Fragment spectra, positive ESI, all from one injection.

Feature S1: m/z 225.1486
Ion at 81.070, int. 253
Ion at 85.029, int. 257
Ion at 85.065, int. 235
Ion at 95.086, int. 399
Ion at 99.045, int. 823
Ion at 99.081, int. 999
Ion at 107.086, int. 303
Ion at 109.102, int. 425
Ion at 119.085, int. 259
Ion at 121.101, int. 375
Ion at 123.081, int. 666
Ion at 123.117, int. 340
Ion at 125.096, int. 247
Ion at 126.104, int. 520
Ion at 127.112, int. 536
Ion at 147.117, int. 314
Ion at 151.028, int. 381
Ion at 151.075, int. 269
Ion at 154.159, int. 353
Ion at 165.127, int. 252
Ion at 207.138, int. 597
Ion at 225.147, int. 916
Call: Not annotated. RT = 9.1 min

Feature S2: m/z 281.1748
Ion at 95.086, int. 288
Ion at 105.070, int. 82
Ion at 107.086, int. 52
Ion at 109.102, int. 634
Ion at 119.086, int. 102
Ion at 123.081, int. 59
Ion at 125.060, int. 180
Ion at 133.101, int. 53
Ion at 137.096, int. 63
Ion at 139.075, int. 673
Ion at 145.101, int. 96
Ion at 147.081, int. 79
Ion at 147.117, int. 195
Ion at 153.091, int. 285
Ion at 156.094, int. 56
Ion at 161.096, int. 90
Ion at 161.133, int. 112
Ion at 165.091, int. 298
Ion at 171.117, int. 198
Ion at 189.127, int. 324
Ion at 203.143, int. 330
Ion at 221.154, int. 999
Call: C16H25O4+; most likely C16H24O4 as [M+H]+. No structure assigned. RT = 9.1 min.
Assigned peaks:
- 95.086: C7H11+
- 105.070: C8H9+
- 107.086: C8H11+
- 109.102: C8H13+
- 119.086: C9H11+
- 123.081: C8H11O+
- 125.060: C7H9O2+
- 137.096: C9H13O+
- 139.075: C8H11O2+
- 147.081: C10H11O+
- 147.117: C11H15+
- 153.091: C9H13O2+
- 161.096: C11H13O+
- 161.133: C12H17+
- 165.091: C10H13O2+
- 171.117: C13H15+
- 189.127: C13H17O+ (loss of C3H8O3)
- 203.143: C14H19O+ (loss of C2H6O3)
- 221.154: C14H21O2+ (loss of C2H4O2)

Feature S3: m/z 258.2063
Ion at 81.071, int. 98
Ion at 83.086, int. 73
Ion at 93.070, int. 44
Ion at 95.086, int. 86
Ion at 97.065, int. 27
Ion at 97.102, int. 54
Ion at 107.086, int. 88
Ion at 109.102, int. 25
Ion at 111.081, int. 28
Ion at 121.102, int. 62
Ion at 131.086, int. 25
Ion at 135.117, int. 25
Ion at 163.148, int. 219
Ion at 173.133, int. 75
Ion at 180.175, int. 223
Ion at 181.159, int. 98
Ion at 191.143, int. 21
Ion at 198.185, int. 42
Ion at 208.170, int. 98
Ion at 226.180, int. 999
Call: C14H28NO3+; most likely C14H27NO3 as [M+H]+. No structure assigned. RT = 9.1 min.
Possible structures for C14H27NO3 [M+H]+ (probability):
- COC(=O)CCCCCCCCCCCC(N)=O (in silico), p=0.09
- 14-amino-14-oxotetradecanoic acid, NC(=O)CCCCCCCCCCCCC(=O)O (in silico), p=0.03
- none of these, p=0.88
Assigned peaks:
- 81.071: C6H9+
- 83.086: C6H11+
- 93.070: C7H9+
- 95.086: C7H11+
- 97.102: C7H13+
- 107.086: C8H11+
- 121.102: C9H13+
- 163.148: C12H19+ (loss of C2H9NO3)
- 173.133: C13H17+ (loss of CH11NO3)
- 180.175: C12H22N+ (loss of C2H6O3)
- 181.159: C12H21O+ (loss of C2H7NO2)
- 198.185: C12H24NO+ (loss of C2H4O2)
- 208.170: C13H22NO+ (loss of CH6O2)
- 226.180: C13H24NO2+ (loss of CH4O)

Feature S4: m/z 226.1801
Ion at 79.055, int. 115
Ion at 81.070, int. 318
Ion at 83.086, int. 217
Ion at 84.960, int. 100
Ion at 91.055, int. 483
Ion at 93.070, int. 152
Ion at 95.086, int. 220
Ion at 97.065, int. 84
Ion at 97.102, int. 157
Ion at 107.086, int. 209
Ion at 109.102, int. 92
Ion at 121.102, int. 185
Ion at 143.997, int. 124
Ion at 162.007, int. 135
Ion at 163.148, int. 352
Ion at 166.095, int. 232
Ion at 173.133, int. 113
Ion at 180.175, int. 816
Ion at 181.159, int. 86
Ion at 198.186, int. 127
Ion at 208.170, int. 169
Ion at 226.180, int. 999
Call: Composition C13H24NO2+; not identified further. RT = 9.1 min.
Possible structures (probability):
- 13-amino-13-oxotridecanoic acid, NC(=O)CCCCCCCCCCCC(=O)O as [M+H-H2O]+ (in silico), p=0.07
- 12-cyanododecanoic acid, N#CCCCCCCCCCCCC(=O)O as [M+H]+, p=0.04
- none of these, p=0.89
Assigned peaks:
- 79.055: C6H7+
- 81.070: C6H9+
- 83.086: C6H11+
- 91.055: C7H7+
- 93.070: C7H9+
- 95.086: C7H11+
- 97.065: C6H9O+
- 97.102: C7H13+
- 107.086: C8H11+
- 109.102: C8H13+
- 121.102: C9H13+
- 163.148: C12H19+ (loss of CH5NO2)
- 173.133: C13H17+ (loss of 2 H2O + NH3)
- 180.175: C12H22N+ (loss of CH2O2)
- 181.159: C12H21O+ (loss of CH3NO)
- 198.186: C12H24NO+ (loss of CO)
- 208.170: C13H22NO+ (loss of H2O)
- 226.180: C13H24NO2+ (precursor)

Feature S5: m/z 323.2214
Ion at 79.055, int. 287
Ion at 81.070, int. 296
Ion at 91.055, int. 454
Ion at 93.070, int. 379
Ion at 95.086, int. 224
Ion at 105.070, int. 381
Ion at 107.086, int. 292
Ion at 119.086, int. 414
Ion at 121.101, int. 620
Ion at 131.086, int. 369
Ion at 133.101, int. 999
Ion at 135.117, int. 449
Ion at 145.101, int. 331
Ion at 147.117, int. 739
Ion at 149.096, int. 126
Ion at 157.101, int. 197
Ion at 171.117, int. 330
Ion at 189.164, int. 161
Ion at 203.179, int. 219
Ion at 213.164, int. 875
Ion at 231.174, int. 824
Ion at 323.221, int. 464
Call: Composition C19H31O4+; not identified further. RT = 9.2 min.
Assigned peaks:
- 79.055: C6H7+
- 81.070: C6H9+
- 91.055: C7H7+
- 93.070: C7H9+
- 95.086: C7H11+
- 105.070: C8H9+
- 107.086: C8H11+
- 119.086: C9H11+
- 121.101: C9H13+
- 131.086: C10H11+
- 135.117: C10H15+
- 147.117: C11H15+
- 149.096: C10H13O+
- 157.101: C12H13+
- 171.117: C13H15+
- 189.164: C14H21+
- 203.179: C15H23+
- 213.164: C16H21+
- 231.174: C16H23O+ (loss of C3H8O3)
- 323.221: C19H31O4+ (precursor)

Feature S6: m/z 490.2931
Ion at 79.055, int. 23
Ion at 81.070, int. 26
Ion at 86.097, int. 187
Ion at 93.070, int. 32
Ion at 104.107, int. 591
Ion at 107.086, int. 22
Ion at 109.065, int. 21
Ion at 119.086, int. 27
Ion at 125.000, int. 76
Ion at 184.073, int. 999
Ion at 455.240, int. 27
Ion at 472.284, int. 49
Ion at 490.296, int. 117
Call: lysophosphatidylcholine; LPC 16:3; C24H44NO7P; [M+H]+. RT = 9.2 min.
Assigned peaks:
- 86.097: C5H12N+
- 104.107: C5H14NO+
- 125.000: C2H6O4P+
- 184.073: C5H15NO4P+
- 472.284: C24H43NO6P+ (loss of H2O)
- 490.296: C24H45NO7P+ (precursor)

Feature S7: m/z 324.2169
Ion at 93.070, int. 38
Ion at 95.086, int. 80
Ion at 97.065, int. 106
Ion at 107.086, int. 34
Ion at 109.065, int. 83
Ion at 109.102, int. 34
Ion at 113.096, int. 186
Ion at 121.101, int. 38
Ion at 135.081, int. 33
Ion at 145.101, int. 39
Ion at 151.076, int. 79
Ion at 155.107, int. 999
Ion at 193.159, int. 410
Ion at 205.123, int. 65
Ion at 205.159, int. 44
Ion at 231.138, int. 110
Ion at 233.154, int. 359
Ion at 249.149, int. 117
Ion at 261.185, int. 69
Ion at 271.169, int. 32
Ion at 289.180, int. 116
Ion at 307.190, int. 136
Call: Composition C18H30NO4+; not identified further. RT = 9.2 min.
Assigned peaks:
- 95.086: C7H11+
- 97.065: C6H9O+
- 109.065: C7H9O+
- 113.096: C7H13O+
- 151.076: C9H11O2+
- 155.107: C9H15O2+
- 193.159: C13H21O+
- 205.123: C13H17O2+
- 205.159: C14H21O+
- 231.138: C15H19O2+ (loss of C3H11NO2)
- 233.154: C15H21O2+ (loss of C3H9NO2)
- 249.149: C15H21O3+ (loss of C3H9NO)
- 261.185: C17H25O2+ (loss of CH5NO2)

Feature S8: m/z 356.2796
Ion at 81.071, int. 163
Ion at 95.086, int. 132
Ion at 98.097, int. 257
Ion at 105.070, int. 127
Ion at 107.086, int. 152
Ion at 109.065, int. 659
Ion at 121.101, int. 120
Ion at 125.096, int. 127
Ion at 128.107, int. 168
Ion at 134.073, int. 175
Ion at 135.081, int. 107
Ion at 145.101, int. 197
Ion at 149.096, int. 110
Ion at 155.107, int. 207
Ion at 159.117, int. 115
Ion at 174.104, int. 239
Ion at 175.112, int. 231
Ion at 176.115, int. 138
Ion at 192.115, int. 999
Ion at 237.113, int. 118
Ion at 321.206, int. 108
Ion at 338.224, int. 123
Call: Composition C20H38NO4+; not identified further. RT = 9.2 min.
Assigned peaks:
- 81.071: C6H9+
- 95.086: C7H11+
- 105.070: C8H9+
- 107.086: C8H11+
- 109.065: C7H9O+
- 121.101: C9H13+
- 125.096: C8H13O+
- 134.073: C9H10O+•
- 135.081: C9H11O+
- 149.096: C10H13O+
- 155.107: C9H15O2+
- 159.117: C12H15+
- 174.104: C12H14O+•
- 175.112: C12H15O+
- 192.115: C12H16O2+•

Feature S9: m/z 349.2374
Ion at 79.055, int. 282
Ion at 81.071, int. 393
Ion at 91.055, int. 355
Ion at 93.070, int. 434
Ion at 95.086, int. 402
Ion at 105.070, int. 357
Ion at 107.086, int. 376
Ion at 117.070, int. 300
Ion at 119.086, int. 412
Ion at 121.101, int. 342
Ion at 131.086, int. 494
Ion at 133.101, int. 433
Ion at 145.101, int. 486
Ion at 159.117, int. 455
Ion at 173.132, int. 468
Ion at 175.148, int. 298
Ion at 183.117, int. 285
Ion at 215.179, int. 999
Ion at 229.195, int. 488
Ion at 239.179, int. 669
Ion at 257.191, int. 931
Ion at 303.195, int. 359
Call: Composition C21H33O4+; not identified further. RT = 9.3 min.
Assigned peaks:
- 79.055: C6H7+
- 81.071: C6H9+
- 91.055: C7H7+
- 93.070: C7H9+
- 95.086: C7H11+
- 105.070: C8H9+
- 107.086: C8H11+
- 117.070: C9H9+
- 119.086: C9H11+
- 121.101: C9H13+
- 131.086: C10H11+
- 159.117: C12H15+
- 173.132: C13H17+
- 175.148: C13H19+
- 183.117: C14H15+
- 215.179: C16H23+
- 229.195: C17H25+
- 239.179: C18H23+
- 257.191: C18H25O+ (loss of C3H8O3)

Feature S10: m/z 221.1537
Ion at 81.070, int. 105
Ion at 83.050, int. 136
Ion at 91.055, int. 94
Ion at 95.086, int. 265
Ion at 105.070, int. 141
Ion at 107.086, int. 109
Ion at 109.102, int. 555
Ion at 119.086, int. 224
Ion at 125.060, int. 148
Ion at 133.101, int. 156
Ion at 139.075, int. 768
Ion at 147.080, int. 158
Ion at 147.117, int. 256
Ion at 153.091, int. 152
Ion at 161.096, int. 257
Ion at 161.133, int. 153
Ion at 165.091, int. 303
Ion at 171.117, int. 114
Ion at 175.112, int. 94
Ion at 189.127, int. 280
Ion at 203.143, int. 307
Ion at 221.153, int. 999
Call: Composition C14H21O2+; not identified further. RT = 9.3 min.
Assigned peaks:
- 81.070: C6H9+
- 83.050: C5H7O+
- 91.055: C7H7+
- 95.086: C7H11+
- 105.070: C8H9+
- 107.086: C8H11+
- 109.102: C8H13+
- 119.086: C9H11+
- 125.060: C7H9O2+ (loss of C7H12)
- 139.075: C8H11O2+ (loss of C6H10)
- 147.080: C10H11O+ (loss of C4H10O)
- 147.117: C11H15+ (loss of C3H6O2)
- 153.091: C9H13O2+ (loss of C5H8)
- 161.096: C11H13O+ (loss of C3H8O)
- 161.133: C12H17+ (loss of C2H4O2)
- 165.091: C10H13O2+ (loss of C4H8)
- 171.117: C13H15+ (loss of CH6O2)
- 175.112: C12H15O+ (loss of C2H6O)
- 189.127: C13H17O+ (loss of CH4O)
- 203.143: C14H19O+ (loss of H2O)
- 221.153: C14H21O2+ (precursor)

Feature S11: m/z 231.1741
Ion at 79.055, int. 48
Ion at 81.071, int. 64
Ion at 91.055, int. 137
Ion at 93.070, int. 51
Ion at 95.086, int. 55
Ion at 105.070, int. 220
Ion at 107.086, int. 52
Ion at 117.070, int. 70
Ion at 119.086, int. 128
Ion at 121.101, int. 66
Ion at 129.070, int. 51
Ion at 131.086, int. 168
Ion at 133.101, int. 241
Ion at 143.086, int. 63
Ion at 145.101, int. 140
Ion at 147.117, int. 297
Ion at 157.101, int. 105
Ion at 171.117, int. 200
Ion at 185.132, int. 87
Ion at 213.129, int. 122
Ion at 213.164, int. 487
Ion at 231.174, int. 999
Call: Composition C16H23O+; not identified further. RT = 9.3 min.
Assigned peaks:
- 79.055: C6H7+
- 81.071: C6H9+
- 91.055: C7H7+
- 93.070: C7H9+
- 95.086: C7H11+
- 105.070: C8H9+
- 107.086: C8H11+
- 117.070: C9H9+
- 119.086: C9H11+
- 121.101: C9H13+
- 129.070: C10H9+
- 131.086: C10H11+
- 143.086: C11H11+ (loss of C5H12O)
- 147.117: C11H15+ (loss of C5H8O)
- 157.101: C12H13+ (loss of C4H10O)
- 171.117: C13H15+ (loss of C3H8O)
- 185.132: C14H17+ (loss of C2H6O)
- 213.164: C16H21+ (loss of H2O)
- 231.174: C16H23O+ (precursor)

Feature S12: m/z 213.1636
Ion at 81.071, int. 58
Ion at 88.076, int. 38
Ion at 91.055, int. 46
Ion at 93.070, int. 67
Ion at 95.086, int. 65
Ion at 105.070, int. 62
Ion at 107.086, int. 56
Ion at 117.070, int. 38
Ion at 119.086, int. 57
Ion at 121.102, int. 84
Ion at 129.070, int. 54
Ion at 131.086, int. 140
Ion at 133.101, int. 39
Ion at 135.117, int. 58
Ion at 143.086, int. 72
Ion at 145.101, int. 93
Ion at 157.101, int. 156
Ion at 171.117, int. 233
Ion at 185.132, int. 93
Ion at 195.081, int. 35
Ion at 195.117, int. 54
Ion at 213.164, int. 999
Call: Composition C16H21+; not identified further. RT = 9.3 min.
Assigned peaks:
- 81.071: C6H9+
- 91.055: C7H7+
- 93.070: C7H9+
- 95.086: C7H11+
- 105.070: C8H9+
- 107.086: C8H11+
- 117.070: C9H9+ (loss of C7H12)
- 119.086: C9H11+ (loss of C7H10)
- 121.102: C9H13+ (loss of C7H8)
- 129.070: C10H9+ (loss of C6H12)
- 131.086: C10H11+ (loss of C6H10)
- 135.117: C10H15+ (loss of C6H6)
- 143.086: C11H11+ (loss of C5H10)
- 157.101: C12H13+ (loss of C4H8)
- 171.117: C13H15+ (loss of C3H6)
- 185.132: C14H17+ (loss of C2H4)
- 213.164: C16H21+ (precursor)

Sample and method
Source given for the study: environmental samples
Acquired on: Q Exactive
Preparation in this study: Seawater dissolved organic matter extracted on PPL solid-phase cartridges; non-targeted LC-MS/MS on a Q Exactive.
Sample metadata: setting: California Current Ecosystem, summer 2019; extract: PPL solid-phase extraction; material: seawater dissolved organic matter, PPL extract
Project: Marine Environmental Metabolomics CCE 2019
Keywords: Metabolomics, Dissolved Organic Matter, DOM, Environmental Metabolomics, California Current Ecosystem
